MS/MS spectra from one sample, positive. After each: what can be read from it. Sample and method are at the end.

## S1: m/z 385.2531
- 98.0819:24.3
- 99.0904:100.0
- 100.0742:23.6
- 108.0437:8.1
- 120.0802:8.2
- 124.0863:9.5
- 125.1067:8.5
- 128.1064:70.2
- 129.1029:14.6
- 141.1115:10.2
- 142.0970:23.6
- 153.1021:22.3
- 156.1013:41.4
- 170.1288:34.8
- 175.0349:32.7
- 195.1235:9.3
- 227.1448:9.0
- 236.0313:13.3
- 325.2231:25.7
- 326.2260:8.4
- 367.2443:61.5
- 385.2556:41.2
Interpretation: C17H33N6O4+; most likely C17H32N6O4 as [M+H]+. No structure assigned. Likely class: Carboxylic acids and derivatives. It comes off at 1.7 min.
Peaks: m/z 99.0904 C5H11N2+ | m/z 100.0742 C5H10NO+ | m/z 108.0437 C6H6NO+ | m/z 120.0802 C8H10N+ | m/z 124.0863 C6H10N3+ | m/z 125.1067 C7H13N2+ | m/z 128.1064 C7H14NO+ | m/z 129.1029 C6H13N2O+ | m/z 141.1115 C6H13N4+ | m/z 142.0970 C6H12N3O+ | m/z 153.1021 C8H13N2O+ | m/z 156.1013 C8H14NO2+ | m/z 170.1288 C8H16N3O+ | m/z 195.1235 C9H15N4O+ | m/z 325.2231 C16H29N4O3+ | m/z 367.2443 C17H31N6O3+ | m/z 385.2556 C17H33N6O4+ (precursor)

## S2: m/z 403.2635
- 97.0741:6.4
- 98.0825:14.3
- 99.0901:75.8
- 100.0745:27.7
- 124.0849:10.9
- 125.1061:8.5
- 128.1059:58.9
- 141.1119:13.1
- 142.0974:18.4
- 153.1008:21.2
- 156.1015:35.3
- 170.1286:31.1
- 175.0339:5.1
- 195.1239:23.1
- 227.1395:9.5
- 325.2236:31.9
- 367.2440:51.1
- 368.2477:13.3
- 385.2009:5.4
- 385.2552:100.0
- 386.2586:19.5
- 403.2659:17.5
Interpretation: Composition C17H35N6O5+; not identified further. This ion alone may not settle the call. It comes off at 1.7 min.
Peaks: m/z 97.0741 C5H9N2+ | m/z 99.0901 C5H11N2+ | m/z 100.0745 C5H10NO+ | m/z 124.0849 C6H10N3+ | m/z 125.1061 C7H13N2+ | m/z 128.1059 C7H14NO+ | m/z 141.1119 C6H13N4+ | m/z 142.0974 C6H12N3O+ | m/z 153.1008 C8H13N2O+ | m/z 156.1015 C8H14NO2+ | m/z 170.1286 C8H16N3O+ | m/z 195.1239 C9H15N4O+ | m/z 325.2236 C16H29N4O3+ | m/z 367.2440 C17H31N6O3+ | m/z 385.2552 C17H33N6O4+ | m/z 403.2659 C17H35N6O5+ (precursor)

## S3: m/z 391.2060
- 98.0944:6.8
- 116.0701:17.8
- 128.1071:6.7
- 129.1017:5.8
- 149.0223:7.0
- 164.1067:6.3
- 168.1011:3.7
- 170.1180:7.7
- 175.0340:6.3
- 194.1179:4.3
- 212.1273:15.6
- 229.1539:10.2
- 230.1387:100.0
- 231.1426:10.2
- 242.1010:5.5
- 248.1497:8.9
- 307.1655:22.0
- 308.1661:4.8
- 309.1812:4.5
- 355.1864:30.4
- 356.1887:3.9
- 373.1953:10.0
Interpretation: C17H31N2O8+; most likely C17H30N2O8 as [M+H]+. No structure assigned. Likely class: Carboxylic acids and derivatives. It comes off at 1.7 min.
Candidates for C17H30N2O8 [M+H]+, with the chance of each: CC(C)CC(NCC(=O)C(O)C(O)C(O)CO)C(=O)N1CCCC1C(=O)O (in silico) 0.17 | CCC(C)C(NCC(=O)C(O)C(O)C(O)CO)C(=O)N1CCCC1C(=O)O (in silico) 0.03 | something else 0.80
Peaks: m/z 98.0944 C6H12N+ | m/z 116.0701 C5H10NO2+ | m/z 128.1071 C7H14NO+ | m/z 129.1017 C6H13N2O+ | m/z 149.0223 C8H5O3+ | m/z 164.1067 C10H14NO+ | m/z 170.1180 C9H16NO2+ | m/z 175.0340 C5H7N2O5+ | m/z 194.1179 C11H16NO2+ | m/z 212.1273 C11H18NO3+ | m/z 229.1539 C11H21N2O3+ | m/z 230.1387 C11H20NO4+ | m/z 242.1010 C11H16NO5+ | m/z 248.1497 C11H22NO5+ | m/z 307.1655 C16H23N2O4+ | m/z 309.1812 C16H25N2O4+ | m/z 355.1864 C17H27N2O6+ | m/z 373.1953 C17H29N2O7+

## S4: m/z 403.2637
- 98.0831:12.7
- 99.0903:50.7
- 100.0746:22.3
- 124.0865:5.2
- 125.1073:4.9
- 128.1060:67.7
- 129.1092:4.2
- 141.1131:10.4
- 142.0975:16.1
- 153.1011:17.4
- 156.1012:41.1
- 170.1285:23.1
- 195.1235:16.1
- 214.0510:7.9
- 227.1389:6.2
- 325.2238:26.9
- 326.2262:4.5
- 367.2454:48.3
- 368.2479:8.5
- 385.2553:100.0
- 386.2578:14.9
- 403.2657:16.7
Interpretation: Composition C17H35N6O5+; not identified further. This ion alone may not settle the call. It comes off at 1.8 min.
Peaks: m/z 99.0903 C5H11N2+ | m/z 100.0746 C5H10NO+ | m/z 124.0865 C6H10N3+ | m/z 125.1073 C7H13N2+ | m/z 128.1060 C7H14NO+ | m/z 141.1131 C6H13N4+ | m/z 142.0975 C6H12N3O+ | m/z 153.1011 C8H13N2O+ | m/z 156.1012 C8H14NO2+ | m/z 170.1285 C8H16N3O+ | m/z 227.1389 C11H19N2O3+ | m/z 325.2238 C16H29N4O3+ | m/z 367.2454 C17H31N6O3+ | m/z 385.2553 C17H33N6O4+ | m/z 403.2657 C17H35N6O5+ (precursor)

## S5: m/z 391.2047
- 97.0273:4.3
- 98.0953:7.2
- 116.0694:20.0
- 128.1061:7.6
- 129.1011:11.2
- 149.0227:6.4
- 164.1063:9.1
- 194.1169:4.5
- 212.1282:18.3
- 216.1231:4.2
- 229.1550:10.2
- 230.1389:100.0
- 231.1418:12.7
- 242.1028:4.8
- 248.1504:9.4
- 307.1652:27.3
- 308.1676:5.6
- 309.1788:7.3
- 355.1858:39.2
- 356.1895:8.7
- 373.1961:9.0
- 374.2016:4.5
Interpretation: C17H31N2O8+; most likely C17H30N2O8 as [M+H]+. No structure assigned. Likely class: Carboxylic acids and derivatives. It comes off at 1.8 min.
Candidates for C17H30N2O8 [M+H]+, with the chance of each: CC(C)CC(NCC(=O)C(O)C(O)C(O)CO)C(=O)N1CCCC1C(=O)O (in silico) 0.17 | CCC(C)C(NCC(=O)C(O)C(O)C(O)CO)C(=O)N1CCCC1C(=O)O (in silico) 0.03 | something else 0.80
Peaks: m/z 97.0273 C5H5O2+ | m/z 98.0953 C6H12N+ | m/z 116.0694 C5H10NO2+ | m/z 128.1061 C7H14NO+ | m/z 129.1011 C6H13N2O+ | m/z 149.0227 C8H5O3+ | m/z 164.1063 C10H14NO+ | m/z 194.1169 C11H16NO2+ | m/z 212.1282 C11H18NO3+ | m/z 216.1231 C10H18NO4+ | m/z 229.1550 C11H21N2O3+ | m/z 230.1389 C11H20NO4+ | m/z 242.1028 C11H16NO5+ | m/z 307.1652 C16H23N2O4+ | m/z 309.1788 C16H25N2O4+ | m/z 355.1858 C17H27N2O6+ | m/z 373.1961 C17H29N2O7+

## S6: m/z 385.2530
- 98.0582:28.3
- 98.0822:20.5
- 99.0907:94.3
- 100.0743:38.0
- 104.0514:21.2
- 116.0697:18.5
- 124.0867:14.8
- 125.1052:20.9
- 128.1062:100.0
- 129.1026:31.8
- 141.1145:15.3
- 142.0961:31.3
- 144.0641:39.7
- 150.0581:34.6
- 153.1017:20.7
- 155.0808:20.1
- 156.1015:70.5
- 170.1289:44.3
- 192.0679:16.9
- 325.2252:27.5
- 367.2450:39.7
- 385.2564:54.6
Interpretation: C17H33N6O4+; most likely C17H32N6O4 as [M+H]+. No structure assigned. Likely class: Carboxylic acids and derivatives. It comes off at 1.8 min.
Peaks: m/z 99.0907 C5H11N2+ | m/z 100.0743 C5H10NO+ | m/z 116.0697 C5H10NO2+ | m/z 124.0867 C6H10N3+ | m/z 125.1052 C7H13N2+ | m/z 128.1062 C7H14NO+ | m/z 129.1026 C6H13N2O+ | m/z 142.0961 C6H12N3O+ | m/z 144.0641 C6H10NO3+ | m/z 153.1017 C8H13N2O+ | m/z 155.0808 C7H11N2O2+ | m/z 156.1015 C8H14NO2+ | m/z 170.1289 C8H16N3O+ | m/z 325.2252 C16H29N4O3+ | m/z 367.2450 C17H31N6O3+ | m/z 385.2564 C17H33N6O4+ (precursor)

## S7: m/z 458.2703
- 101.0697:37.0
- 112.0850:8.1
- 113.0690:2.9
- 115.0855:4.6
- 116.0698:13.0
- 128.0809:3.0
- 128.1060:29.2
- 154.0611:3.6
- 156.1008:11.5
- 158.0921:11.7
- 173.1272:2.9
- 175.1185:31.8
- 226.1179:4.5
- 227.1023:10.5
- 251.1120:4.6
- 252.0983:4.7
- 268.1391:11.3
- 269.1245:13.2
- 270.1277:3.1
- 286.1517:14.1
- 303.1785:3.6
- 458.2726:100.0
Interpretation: C19H36N7O6+; most likely C19H35N7O6 as [M+H]+. No structure assigned. It comes off at 2.2 min.
Peaks: m/z 101.0697 C4H9N2O+ | m/z 112.0850 C5H10N3+ | m/z 115.0855 C5H11N2O+ | m/z 116.0698 C5H10NO2+ | m/z 128.0809 C5H10N3O+ | m/z 128.1060 C7H14NO+ | m/z 154.0611 C6H8N3O2+ | m/z 156.1008 C8H14NO2+ | m/z 158.0921 C6H12N3O2+ | m/z 173.1272 C8H17N2O2+ | m/z 175.1185 C6H15N4O2+ | m/z 226.1179 C10H16N3O3+ | m/z 251.1120 C11H15N4O3+ | m/z 268.1391 C11H18N5O3+ | m/z 458.2726 C19H36N7O6+ (precursor)

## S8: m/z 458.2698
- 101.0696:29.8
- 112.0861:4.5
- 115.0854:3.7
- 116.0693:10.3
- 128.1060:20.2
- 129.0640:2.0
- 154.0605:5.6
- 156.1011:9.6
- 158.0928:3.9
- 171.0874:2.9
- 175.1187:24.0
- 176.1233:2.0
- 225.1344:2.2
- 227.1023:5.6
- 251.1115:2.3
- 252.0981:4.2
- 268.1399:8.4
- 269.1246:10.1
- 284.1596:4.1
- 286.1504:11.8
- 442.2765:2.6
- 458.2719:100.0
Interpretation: C19H36N7O6+; most likely C19H35N7O6 as [M+H]+. No structure assigned. Likely class: Polypeptides. It comes off at 2.3 min.
Peaks: m/z 101.0696 C4H9N2O+ | m/z 112.0861 C5H10N3+ | m/z 115.0854 C5H11N2O+ | m/z 116.0693 C5H10NO2+ | m/z 128.1060 C7H14NO+ | m/z 129.0640 C5H9N2O2+ | m/z 154.0605 C6H8N3O2+ | m/z 156.1011 C8H14NO2+ | m/z 171.0874 C6H11N4O2+ | m/z 175.1187 C6H15N4O2+ | m/z 251.1115 C11H15N4O3+ | m/z 458.2719 C19H36N7O6+ (precursor)

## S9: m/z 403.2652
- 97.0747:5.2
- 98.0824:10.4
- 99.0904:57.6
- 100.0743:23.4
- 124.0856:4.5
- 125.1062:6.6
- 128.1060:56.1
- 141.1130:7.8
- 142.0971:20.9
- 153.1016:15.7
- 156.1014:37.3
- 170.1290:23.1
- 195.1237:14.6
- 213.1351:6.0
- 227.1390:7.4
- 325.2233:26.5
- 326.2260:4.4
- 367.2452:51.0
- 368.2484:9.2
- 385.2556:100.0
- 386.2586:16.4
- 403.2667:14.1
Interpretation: Composition C17H35N6O5+; not identified further. This ion alone may not settle the call. It comes off at 2.3 min.
Peaks: m/z 97.0747 C5H9N2+ | m/z 99.0904 C5H11N2+ | m/z 100.0743 C5H10NO+ | m/z 124.0856 C6H10N3+ | m/z 125.1062 C7H13N2+ | m/z 128.1060 C7H14NO+ | m/z 141.1130 C6H13N4+ | m/z 142.0971 C6H12N3O+ | m/z 153.1016 C8H13N2O+ | m/z 156.1014 C8H14NO2+ | m/z 325.2233 C16H29N4O3+ | m/z 367.2452 C17H31N6O3+ | m/z 385.2556 C17H33N6O4+ | m/z 403.2667 C17H35N6O5+ (precursor)

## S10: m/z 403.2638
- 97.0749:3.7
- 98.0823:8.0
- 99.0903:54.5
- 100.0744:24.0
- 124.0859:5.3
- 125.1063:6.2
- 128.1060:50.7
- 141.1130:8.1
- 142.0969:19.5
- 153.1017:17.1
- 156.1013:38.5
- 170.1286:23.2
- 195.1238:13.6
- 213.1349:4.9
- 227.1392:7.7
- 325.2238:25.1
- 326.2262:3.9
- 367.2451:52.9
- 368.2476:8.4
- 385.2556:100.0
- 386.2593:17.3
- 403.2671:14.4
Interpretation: Composition C17H35N6O5+; not identified further. This ion alone may not settle the call. It comes off at 2.3 min.
Peaks: m/z 99.0903 C5H11N2+ | m/z 100.0744 C5H10NO+ | m/z 124.0859 C6H10N3+ | m/z 125.1063 C7H13N2+ | m/z 128.1060 C7H14NO+ | m/z 141.1130 C6H13N4+ | m/z 142.0969 C6H12N3O+ | m/z 153.1017 C8H13N2O+ | m/z 156.1013 C8H14NO2+ | m/z 170.1286 C8H16N3O+ | m/z 325.2238 C16H29N4O3+ | m/z 367.2451 C17H31N6O3+ | m/z 385.2556 C17H33N6O4+ | m/z 403.2671 C17H35N6O5+ (precursor)

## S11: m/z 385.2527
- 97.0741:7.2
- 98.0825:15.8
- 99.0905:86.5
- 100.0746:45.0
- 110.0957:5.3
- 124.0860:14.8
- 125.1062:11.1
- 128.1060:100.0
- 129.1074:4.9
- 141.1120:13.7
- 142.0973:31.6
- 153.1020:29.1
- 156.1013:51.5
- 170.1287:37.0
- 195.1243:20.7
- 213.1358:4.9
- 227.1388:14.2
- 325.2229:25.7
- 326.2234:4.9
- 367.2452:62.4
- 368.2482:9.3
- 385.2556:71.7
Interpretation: C17H33N6O4+; most likely C17H32N6O4 as [M+H]+. No structure assigned. Likely class: Carboxylic acids and derivatives. It comes off at 2.3 min.
Peaks: m/z 97.0741 C5H9N2+ | m/z 99.0905 C5H11N2+ | m/z 100.0746 C5H10NO+ | m/z 110.0957 C7H12N+ | m/z 124.0860 C6H10N3+ | m/z 125.1062 C7H13N2+ | m/z 128.1060 C7H14NO+ | m/z 141.1120 C6H13N4+ | m/z 142.0973 C6H12N3O+ | m/z 153.1020 C8H13N2O+ | m/z 156.1013 C8H14NO2+ | m/z 170.1287 C8H16N3O+ | m/z 227.1388 C11H19N2O3+ | m/z 325.2229 C16H29N4O3+ | m/z 367.2452 C17H31N6O3+ | m/z 385.2556 C17H33N6O4+ (precursor)

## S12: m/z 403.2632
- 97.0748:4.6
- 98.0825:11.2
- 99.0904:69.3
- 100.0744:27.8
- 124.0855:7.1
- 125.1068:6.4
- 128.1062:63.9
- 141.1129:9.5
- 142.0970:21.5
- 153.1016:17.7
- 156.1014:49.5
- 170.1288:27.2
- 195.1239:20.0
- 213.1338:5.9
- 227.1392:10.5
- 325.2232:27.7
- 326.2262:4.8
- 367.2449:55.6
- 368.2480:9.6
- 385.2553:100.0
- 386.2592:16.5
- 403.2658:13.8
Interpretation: Composition C17H35N6O5+; not identified further. This ion alone may not settle the call. It comes off at 2.3 min.
Peaks: m/z 97.0748 C5H9N2+ | m/z 99.0904 C5H11N2+ | m/z 100.0744 C5H10NO+ | m/z 124.0855 C6H10N3+ | m/z 125.1068 C7H13N2+ | m/z 128.1062 C7H14NO+ | m/z 141.1129 C6H13N4+ | m/z 142.0970 C6H12N3O+ | m/z 153.1016 C8H13N2O+ | m/z 156.1014 C8H14NO2+ | m/z 170.1288 C8H16N3O+ | m/z 213.1338 C9H17N4O2+ | m/z 325.2232 C16H29N4O3+ | m/z 367.2449 C17H31N6O3+ | m/z 385.2553 C17H33N6O4+ | m/z 403.2658 C17H35N6O5+ (precursor)

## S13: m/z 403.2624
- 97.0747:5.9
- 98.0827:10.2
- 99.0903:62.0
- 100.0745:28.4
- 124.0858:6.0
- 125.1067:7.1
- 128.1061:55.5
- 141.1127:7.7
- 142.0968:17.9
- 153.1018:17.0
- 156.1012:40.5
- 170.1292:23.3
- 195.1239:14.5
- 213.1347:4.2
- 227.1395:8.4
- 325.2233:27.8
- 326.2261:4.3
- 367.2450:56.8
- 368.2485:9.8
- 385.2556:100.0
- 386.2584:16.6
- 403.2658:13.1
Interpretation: Composition C17H35N6O5+; not identified further. This ion alone may not settle the call. It comes off at 2.4 min.
Peaks: m/z 97.0747 C5H9N2+ | m/z 99.0903 C5H11N2+ | m/z 100.0745 C5H10NO+ | m/z 124.0858 C6H10N3+ | m/z 125.1067 C7H13N2+ | m/z 128.1061 C7H14NO+ | m/z 141.1127 C6H13N4+ | m/z 142.0968 C6H12N3O+ | m/z 153.1018 C8H13N2O+ | m/z 156.1012 C8H14NO2+ | m/z 325.2233 C16H29N4O3+ | m/z 367.2450 C17H31N6O3+ | m/z 385.2556 C17H33N6O4+ | m/z 403.2658 C17H35N6O5+ (precursor)

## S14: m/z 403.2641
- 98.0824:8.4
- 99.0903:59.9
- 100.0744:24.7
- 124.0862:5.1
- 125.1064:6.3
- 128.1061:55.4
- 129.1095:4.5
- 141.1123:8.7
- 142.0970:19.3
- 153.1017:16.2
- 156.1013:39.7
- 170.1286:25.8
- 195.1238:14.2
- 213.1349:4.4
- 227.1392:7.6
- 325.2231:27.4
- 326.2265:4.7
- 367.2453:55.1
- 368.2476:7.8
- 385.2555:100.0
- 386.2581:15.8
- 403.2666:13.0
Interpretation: Composition C17H35N6O5+; not identified further. This ion alone may not settle the call. It comes off at 2.4 min.
Peaks: m/z 99.0903 C5H11N2+ | m/z 100.0744 C5H10NO+ | m/z 124.0862 C6H10N3+ | m/z 125.1064 C7H13N2+ | m/z 128.1061 C7H14NO+ | m/z 141.1123 C6H13N4+ | m/z 142.0970 C6H12N3O+ | m/z 153.1017 C8H13N2O+ | m/z 156.1013 C8H14NO2+ | m/z 170.1286 C8H16N3O+ | m/z 325.2231 C16H29N4O3+ | m/z 367.2453 C17H31N6O3+ | m/z 385.2555 C17H33N6O4+ | m/z 403.2666 C17H35N6O5+ (precursor)

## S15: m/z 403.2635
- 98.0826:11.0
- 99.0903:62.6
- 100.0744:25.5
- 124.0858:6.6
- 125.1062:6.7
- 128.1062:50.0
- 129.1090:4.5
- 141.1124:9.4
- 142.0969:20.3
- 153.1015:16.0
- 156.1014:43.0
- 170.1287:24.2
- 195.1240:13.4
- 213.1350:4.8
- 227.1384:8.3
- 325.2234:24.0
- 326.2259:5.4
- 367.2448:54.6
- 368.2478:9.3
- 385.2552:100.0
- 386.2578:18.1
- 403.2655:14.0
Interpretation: Composition C17H35N6O5+; not identified further. This ion alone may not settle the call. It comes off at 2.4 min.
Peaks: m/z 99.0903 C5H11N2+ | m/z 100.0744 C5H10NO+ | m/z 124.0858 C6H10N3+ | m/z 125.1062 C7H13N2+ | m/z 128.1062 C7H14NO+ | m/z 141.1124 C6H13N4+ | m/z 142.0969 C6H12N3O+ | m/z 153.1015 C8H13N2O+ | m/z 156.1014 C8H14NO2+ | m/z 170.1287 C8H16N3O+ | m/z 195.1240 C9H15N4O+ | m/z 227.1384 C11H19N2O3+ | m/z 325.2234 C16H29N4O3+ | m/z 367.2448 C17H31N6O3+ | m/z 385.2552 C17H33N6O4+ | m/z 403.2655 C17H35N6O5+ (precursor)

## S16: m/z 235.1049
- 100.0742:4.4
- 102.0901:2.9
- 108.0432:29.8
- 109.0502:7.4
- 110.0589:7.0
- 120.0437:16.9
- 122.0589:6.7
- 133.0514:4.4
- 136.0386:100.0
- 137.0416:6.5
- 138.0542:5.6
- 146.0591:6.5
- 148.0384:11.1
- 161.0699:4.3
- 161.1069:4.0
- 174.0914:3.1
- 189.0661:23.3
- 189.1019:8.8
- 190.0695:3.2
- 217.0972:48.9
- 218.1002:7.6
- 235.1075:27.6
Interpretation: C12H15N2O3+; most likely C12H14N2O3 as [M+H]+. No structure assigned. It comes off at 3.2 min.
Peaks: m/z 100.0742 C5H10NO+ | m/z 108.0432 C6H6NO+ | m/z 110.0589 C6H8NO+ | m/z 120.0437 C7H6NO+ | m/z 122.0589 C7H8NO+ | m/z 136.0386 C7H6NO2+ | m/z 138.0542 C7H8NO2+ | m/z 146.0591 C9H8NO+ | m/z 148.0384 C8H6NO2+ | m/z 161.0699 C9H9N2O+ | m/z 161.1069 C10H13N2+ | m/z 189.0661 C10H9N2O2+ | m/z 189.1019 C11H13N2O+ | m/z 217.0972 C12H13N2O2+ | m/z 235.1075 C12H15N2O3+ (precursor)

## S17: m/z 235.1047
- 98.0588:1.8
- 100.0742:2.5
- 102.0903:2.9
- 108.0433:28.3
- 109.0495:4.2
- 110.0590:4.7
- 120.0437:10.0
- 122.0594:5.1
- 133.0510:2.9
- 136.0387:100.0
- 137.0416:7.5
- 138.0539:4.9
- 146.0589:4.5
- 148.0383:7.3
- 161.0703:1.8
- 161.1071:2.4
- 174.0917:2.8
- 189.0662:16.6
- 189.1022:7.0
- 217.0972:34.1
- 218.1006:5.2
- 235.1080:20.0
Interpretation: C12H15N2O3+; most likely C12H14N2O3 as [M+H]+. No structure assigned. It comes off at 3.3 min.
Peaks: m/z 108.0433 C6H6NO+ | m/z 110.0590 C6H8NO+ | m/z 120.0437 C7H6NO+ | m/z 122.0594 C7H8NO+ | m/z 136.0387 C7H6NO2+ | m/z 138.0539 C7H8NO2+ | m/z 146.0589 C9H8NO+ | m/z 148.0383 C8H6NO2+ | m/z 189.0662 C10H9N2O2+ | m/z 189.1022 C11H13N2O+ | m/z 217.0972 C12H13N2O2+ | m/z 235.1080 C12H15N2O3+ (precursor)

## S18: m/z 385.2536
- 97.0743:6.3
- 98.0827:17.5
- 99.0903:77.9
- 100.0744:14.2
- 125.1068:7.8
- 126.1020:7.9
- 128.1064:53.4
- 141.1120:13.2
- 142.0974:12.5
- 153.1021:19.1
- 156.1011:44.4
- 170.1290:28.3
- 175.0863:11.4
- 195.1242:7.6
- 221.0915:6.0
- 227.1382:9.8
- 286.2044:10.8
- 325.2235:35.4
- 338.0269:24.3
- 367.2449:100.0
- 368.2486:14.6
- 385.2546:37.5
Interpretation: C17H33N6O4+; most likely C17H32N6O4 as [M+H]+. No structure assigned. It comes off at 3.8 min.
Peaks: m/z 97.0743 C5H9N2+ | m/z 99.0903 C5H11N2+ | m/z 100.0744 C5H10NO+ | m/z 125.1068 C7H13N2+ | m/z 126.1020 C6H12N3+ | m/z 128.1064 C7H14NO+ | m/z 141.1120 C6H13N4+ | m/z 142.0974 C6H12N3O+ | m/z 153.1021 C8H13N2O+ | m/z 156.1011 C8H14NO2+ | m/z 175.0863 C10H11N2O+ | m/z 227.1382 C11H19N2O3+ | m/z 325.2235 C16H29N4O3+ | m/z 367.2449 C17H31N6O3+ | m/z 385.2546 C17H33N6O4+ (precursor)

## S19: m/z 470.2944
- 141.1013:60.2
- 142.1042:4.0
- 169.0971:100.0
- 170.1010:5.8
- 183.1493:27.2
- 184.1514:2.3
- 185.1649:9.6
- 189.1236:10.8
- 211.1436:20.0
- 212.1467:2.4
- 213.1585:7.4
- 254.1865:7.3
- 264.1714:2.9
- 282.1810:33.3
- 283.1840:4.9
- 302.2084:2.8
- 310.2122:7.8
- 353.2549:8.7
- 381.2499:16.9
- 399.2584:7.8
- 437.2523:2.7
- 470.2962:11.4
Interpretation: C22H40N5O6+; most likely C22H39N5O6 as [M+H]+. No structure assigned. Likely class: Polypeptides. It comes off at 4.0 min.
Peaks: m/z 141.1013 C7H13N2O+ | m/z 169.0971 C8H13N2O2+ | m/z 183.1493 C10H19N2O+ | m/z 185.1649 C10H21N2O+ | m/z 189.1236 C8H17N2O3+ | m/z 211.1436 C11H19N2O2+ | m/z 213.1585 C11H21N2O2+ | m/z 353.2549 C18H33N4O3+ | m/z 399.2584 C19H35N4O5+ | m/z 470.2962 C22H40N5O6+ (precursor)

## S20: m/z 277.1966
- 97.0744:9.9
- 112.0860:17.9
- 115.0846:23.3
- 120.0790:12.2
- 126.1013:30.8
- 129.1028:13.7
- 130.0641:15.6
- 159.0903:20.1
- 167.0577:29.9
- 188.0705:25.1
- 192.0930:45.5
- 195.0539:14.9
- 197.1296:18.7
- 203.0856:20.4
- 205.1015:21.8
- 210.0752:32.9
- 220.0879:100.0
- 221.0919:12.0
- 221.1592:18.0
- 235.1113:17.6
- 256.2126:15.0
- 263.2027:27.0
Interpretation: Unknown. It comes off at 4.8 min.

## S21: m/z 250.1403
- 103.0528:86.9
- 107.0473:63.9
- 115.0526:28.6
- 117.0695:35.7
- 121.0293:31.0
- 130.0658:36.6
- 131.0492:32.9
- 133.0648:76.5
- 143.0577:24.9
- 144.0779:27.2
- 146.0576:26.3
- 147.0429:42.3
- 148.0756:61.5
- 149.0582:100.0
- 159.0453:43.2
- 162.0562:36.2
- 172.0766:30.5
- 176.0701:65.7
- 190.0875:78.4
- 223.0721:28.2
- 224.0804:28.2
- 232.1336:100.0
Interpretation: Composition C14H20NO3+; not identified further. It comes off at 5.7 min.
Peaks: m/z 103.0528 C8H7+ | m/z 107.0473 C7H7O+ | m/z 115.0526 C9H7+ | m/z 117.0695 C9H9+ | m/z 121.0293 C7H5O2+ | m/z 130.0658 C9H8N+ | m/z 131.0492 C9H7O+ | m/z 133.0648 C9H9O+ | m/z 146.0576 C9H8NO+ | m/z 147.0429 C9H7O2+ | m/z 148.0756 C9H10NO+ | m/z 149.0582 C9H9O2+ | m/z 172.0766 C11H10NO+ | m/z 176.0701 C10H10NO2+ | m/z 232.1336 C14H18NO2+

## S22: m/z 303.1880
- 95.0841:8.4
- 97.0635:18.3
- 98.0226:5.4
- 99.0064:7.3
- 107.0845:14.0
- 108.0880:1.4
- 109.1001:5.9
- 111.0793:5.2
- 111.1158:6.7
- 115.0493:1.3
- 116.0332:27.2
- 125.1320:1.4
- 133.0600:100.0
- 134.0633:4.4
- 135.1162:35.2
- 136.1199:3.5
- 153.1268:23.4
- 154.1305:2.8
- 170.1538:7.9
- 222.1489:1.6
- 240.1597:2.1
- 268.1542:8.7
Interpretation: C14H27N2O5+; most likely C14H26N2O5 as [M+H]+. No structure assigned. It comes off at 6.5 min.
Peaks: m/z 95.0841 C7H11+ | m/z 97.0635 C6H9O+ | m/z 98.0226 C4H4NO2+ | m/z 99.0064 C4H3O3+ | m/z 107.0845 C8H11+ | m/z 109.1001 C8H13+ | m/z 111.0793 C7H11O+ | m/z 111.1158 C8H15+ | m/z 116.0332 C4H6NO3+ | m/z 133.0600 C4H9N2O3+ | m/z 135.1162 C10H15+ | m/z 153.1268 C10H17O+ | m/z 170.1538 C10H20NO+ | m/z 268.1542 C14H22NO4+

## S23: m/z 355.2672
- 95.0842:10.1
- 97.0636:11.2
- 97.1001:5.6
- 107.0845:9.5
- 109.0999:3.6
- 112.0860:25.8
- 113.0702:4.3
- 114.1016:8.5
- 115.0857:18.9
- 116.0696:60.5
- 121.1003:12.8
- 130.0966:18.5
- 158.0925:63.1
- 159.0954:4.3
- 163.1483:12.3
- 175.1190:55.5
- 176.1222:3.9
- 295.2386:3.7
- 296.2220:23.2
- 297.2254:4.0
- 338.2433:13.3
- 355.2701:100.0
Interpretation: Composition C18H35N4O3+; not identified further. Likely class: Carboxylic acids and derivatives. It comes off at 7.5 min.
Peaks: m/z 95.0842 C7H11+ | m/z 97.0636 C6H9O+ | m/z 97.1001 C7H13+ | m/z 107.0845 C8H11+ | m/z 109.0999 C8H13+ | m/z 112.0860 C5H10N3+ | m/z 113.0702 C5H9N2O+ | m/z 114.1016 C5H12N3+ | m/z 115.0857 C5H11N2O+ | m/z 116.0696 C5H10NO2+ | m/z 121.1003 C9H13+ | m/z 130.0966 C5H12N3O+ | m/z 158.0925 C6H12N3O2+ | m/z 163.1483 C12H19+ | m/z 175.1190 C6H15N4O2+ | m/z 295.2386 C17H31N2O2+ | m/z 296.2220 C17H30NO3+ | m/z 338.2433 C18H32N3O3+ | m/z 355.2701 C18H35N4O3+ (precursor)

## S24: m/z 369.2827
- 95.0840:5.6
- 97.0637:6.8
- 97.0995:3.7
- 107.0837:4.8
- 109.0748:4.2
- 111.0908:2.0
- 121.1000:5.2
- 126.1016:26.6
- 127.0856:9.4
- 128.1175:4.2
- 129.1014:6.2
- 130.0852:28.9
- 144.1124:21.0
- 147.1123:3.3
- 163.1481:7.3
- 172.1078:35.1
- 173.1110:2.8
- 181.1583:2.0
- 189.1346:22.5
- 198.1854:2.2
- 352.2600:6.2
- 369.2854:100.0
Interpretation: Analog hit: FA 12:1 amide of arginine | [M+H]+ | delta +14.0157 | +CH2. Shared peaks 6, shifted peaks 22. Ion C19H37N4O3+, neutral C19H36N4O3. Suggests one more CH2 (methylated form or homolog). The formula is firmer than the structure. It comes off at 7.6 min.
Peaks: m/z 95.0840 C7H11+ | m/z 97.0995 C7H13+ | m/z 107.0837 C8H11+ | m/z 111.0908 C6H11N2+ | m/z 121.1000 C9H13+ | m/z 126.1016 C6H12N3+ | m/z 128.1175 C6H14N3+ | m/z 129.1014 C6H13N2O+ | m/z 130.0852 C6H12NO2+ | m/z 144.1124 C6H14N3O+ | m/z 147.1123 C6H15N2O2+ | m/z 163.1481 C12H19+ | m/z 172.1078 C7H14N3O2+ | m/z 189.1346 C7H17N4O2+ | m/z 198.1854 C12H24NO+ | m/z 352.2600 C19H34N3O3+ | m/z 369.2854 C19H37N4O3+ (precursor)

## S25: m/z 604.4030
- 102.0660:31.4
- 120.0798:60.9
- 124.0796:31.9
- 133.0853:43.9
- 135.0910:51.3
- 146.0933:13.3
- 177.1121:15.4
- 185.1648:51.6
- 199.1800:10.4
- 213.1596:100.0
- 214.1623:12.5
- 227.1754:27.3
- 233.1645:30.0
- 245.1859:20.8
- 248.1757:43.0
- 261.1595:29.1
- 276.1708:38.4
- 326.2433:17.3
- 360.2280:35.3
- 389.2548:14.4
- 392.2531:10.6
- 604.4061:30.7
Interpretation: C32H54N5O6+; most likely C32H53N5O6 as [M+H]+. No structure assigned. It comes off at 7.9 min.
Peaks: m/z 102.0660 C3H8N3O+ | m/z 120.0798 C8H10N+ | m/z 135.0910 C8H11N2+ | m/z 185.1648 C10H21N2O+ | m/z 199.1800 C11H23N2O+ | m/z 213.1596 C11H21N2O2+ | m/z 233.1645 C14H21N2O+ | m/z 248.1757 C14H22N3O+ | m/z 360.2280 C20H30N3O3+ | m/z 389.2548 C21H33N4O3+ | m/z 392.2531 C21H34N3O4+ | m/z 604.4061 C32H54N5O6+ (precursor)

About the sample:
Organism: Photorhabdus or Xenorhabdus
Mass spectrometer: impact
Preparation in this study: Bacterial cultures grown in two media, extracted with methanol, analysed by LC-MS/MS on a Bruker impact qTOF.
Extract: methanol
Material: bacterial culture extract
Method: Bruker impact qTOF LC-MS/MS
Project: PhotoXeno Thai screen
